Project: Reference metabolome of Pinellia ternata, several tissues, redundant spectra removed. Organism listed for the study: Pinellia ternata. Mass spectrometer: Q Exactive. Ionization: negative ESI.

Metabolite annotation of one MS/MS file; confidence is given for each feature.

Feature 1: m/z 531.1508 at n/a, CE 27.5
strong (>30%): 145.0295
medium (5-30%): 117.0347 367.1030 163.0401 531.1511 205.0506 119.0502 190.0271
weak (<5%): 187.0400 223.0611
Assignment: Ion C26H27O12-, likely [M-H]- of C26H28O12; structure open. Confidence 0.99.
Chance of each structure for C26H28O12 [M-H]-: COc1cc(C=CC(=O)OC2OC(CO)C(O)C(O)C2OC(=O)C=Cc2ccc(O)cc2)cc(OC)c1O (in silico), p=0.06 | COc1cc(C=CC(=O)OCC2OC(OC(=O)C=Cc3ccc(O)cc3)C(O)C(O)C2O)cc(OC)c1O (in silico), p=0.05 | COc1cc(C=CC(=O)OC2C(OC(=O)C=Cc3ccc(O)cc3)OC(CO)C(O)C2O)cc(OC)c1O (in silico), p=0.04 | other, p=0.85
Assigned peaks: m/z 531.1511 C26H27O12- (precursor) | m/z 367.1030 C17H19O9- | m/z 223.0611 C11H11O5- | m/z 205.0506 C11H9O4- | m/z 187.0400 C11H7O3- | m/z 163.0401 C9H7O3- | m/z 145.0295 C9H5O2- | m/z 119.0502 C8H7O- | m/z 117.0347 C8H5O-

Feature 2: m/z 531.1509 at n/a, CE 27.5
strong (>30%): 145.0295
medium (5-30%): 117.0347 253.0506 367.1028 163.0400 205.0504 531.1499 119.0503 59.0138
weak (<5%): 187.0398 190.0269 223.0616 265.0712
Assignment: Ion C26H27O12-, likely [M-H]- of C26H28O12; structure open. Confidence 0.98.
Chance of each structure for C26H28O12 [M-H]-: COc1cc(C=CC(=O)OC2OC(CO)C(O)C(O)C2OC(=O)C=Cc2ccc(O)cc2)cc(OC)c1O (in silico), p=0.06 | COc1cc(C=CC(=O)OCC2OC(OC(=O)C=Cc3ccc(O)cc3)C(O)C(O)C2O)cc(OC)c1O (in silico), p=0.05 | COc1cc(C=CC(=O)OC2C(OC(=O)C=Cc3ccc(O)cc3)OC(CO)C(O)C2O)cc(OC)c1O (in silico), p=0.04 | other, p=0.85
Assigned peaks: m/z 531.1499 C26H27O12- (precursor) | m/z 367.1028 C17H19O9- | m/z 265.0712 C13H13O6- | m/z 253.0506 C15H9O4- | m/z 223.0616 C11H11O5- | m/z 205.0504 C11H9O4- | m/z 187.0398 C11H7O3- | m/z 163.0400 C9H7O3- | m/z 145.0295 C9H5O2- | m/z 119.0503 C8H7O- | m/z 117.0347 C8H5O- | m/z 59.0138 C2H3O2-

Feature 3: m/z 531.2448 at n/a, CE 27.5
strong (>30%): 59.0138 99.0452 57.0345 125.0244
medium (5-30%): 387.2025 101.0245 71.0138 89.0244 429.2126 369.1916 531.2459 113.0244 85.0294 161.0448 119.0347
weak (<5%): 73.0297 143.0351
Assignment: Ion formula C25H39O12-; adduct and structure open. Confidence 1.00.
Assigned peaks: m/z 531.2459 C25H39O12- (precursor) | m/z 429.2126 C21H33O9- | m/z 387.2025 C19H31O8- | m/z 369.1916 C19H29O7- | m/z 161.0448 C6H9O5- | m/z 143.0351 C6H7O4- | m/z 125.0244 C6H5O3- | m/z 119.0347 C4H7O4- | m/z 113.0244 C5H5O3- | m/z 101.0245 C4H5O3- | m/z 99.0452 C5H7O2- | m/z 89.0244 C3H5O3- | m/z 85.0294 C4H5O2- | m/z 73.0297 C3H5O2- | m/z 71.0138 C3H3O2- | m/z 59.0138 C2H3O2- | m/z 57.0345 C3H5O-

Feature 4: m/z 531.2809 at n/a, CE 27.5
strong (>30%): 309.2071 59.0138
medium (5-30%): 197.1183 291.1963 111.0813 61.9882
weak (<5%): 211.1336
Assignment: Ion formula C26H43O11-; adduct and structure open. Confidence 0.91.
Assigned peaks: m/z 309.2071 C18H29O4- | m/z 291.1963 C18H27O3- | m/z 211.1336 C12H19O3- | m/z 197.1183 C11H17O3- | m/z 111.0813 C7H11O- | m/z 59.0138 C2H3O2-

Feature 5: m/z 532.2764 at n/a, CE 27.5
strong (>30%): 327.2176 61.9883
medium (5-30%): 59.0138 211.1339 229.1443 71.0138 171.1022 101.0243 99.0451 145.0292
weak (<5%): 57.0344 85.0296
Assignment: Ion formula probably C25H42NO11-. Confidence 0.83.
Assigned peaks: m/z 327.2176 C18H31O5- | m/z 229.1443 C12H21O4- | m/z 211.1339 C12H19O3- | m/z 171.1022 C9H15O3- | m/z 145.0292 C9H5O2- | m/z 101.0243 C4H5O3- | m/z 99.0451 C5H7O2- | m/z 85.0296 C4H5O2- | m/z 71.0138 C3H3O2- | m/z 59.0138 C2H3O2- | m/z 57.0344 C3H5O-
